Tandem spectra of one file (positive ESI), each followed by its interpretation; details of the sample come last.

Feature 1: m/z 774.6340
80.013 15 C4H2NO+
95.082 14
111.118 15
120.986 12
125.000 15 C2H6O4P+
184.073 100
194.999 22
253.269 15
264.267 12 C18H34N+
308.215 13
313.276 14
321.234 13
344.230 17
378.652 17
397.356 12
405.332 15 C26H45O3+
427.314 12 C21H48O6P+
512.197 14
575.549 19
592.573 18
633.574 14
774.624 21
What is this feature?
Level 3: PC O-36:1 | C44H88NO7P | [M+H]+. Retention time: 7.9 min.

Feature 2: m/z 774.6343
86.092 6
97.030 7
107.086 7 C8H11+
114.044 7
166.065 6 C12H8N+
175.086 7
181.094 6
184.074 100
187.083 6
195.012 8
222.058 7
246.238 6
265.267 13
315.277 6
434.975 6
454.378 8
564.513 6 C32H71NO4P+
574.540 6
575.547 6 C35H76O3P+
591.170 6
592.557 10
675.616 9
What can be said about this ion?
[M+H]+ of PC O-36:1, C44H88NO7P (rule-based lipid annotation). Retention time: 8.3 min.

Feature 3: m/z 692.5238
109.101 20 C8H13+
166.062 11 C5H13NO3P+
184.072 84
239.237 13 C16H31O+
264.274 12
282.278 14 C18H36NO+
297.059 12
313.277 15
321.238 12
324.230 13
327.233 19 C22H31O2+
548.511 13 C32H71NO3P+
549.493 16
550.488 14
551.277 10
551.338 12
551.502 100 C35H67O4+
552.507 25
554.516 11
636.471 11
689.497 11
690.480 20
Best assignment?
Ion formula C37H75NO8P+; adduct and structure open. Class: Glycerophospholipids. (p = 1.00). Retention time: 9.1 min.

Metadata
Species named by the depositors: Homo sapiens
Acquired on: maXis
Preparation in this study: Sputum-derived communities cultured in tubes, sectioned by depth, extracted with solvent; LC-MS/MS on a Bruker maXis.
Treatment: untreated
Material: sputum culture section
Project: 3D WinCF Tubes
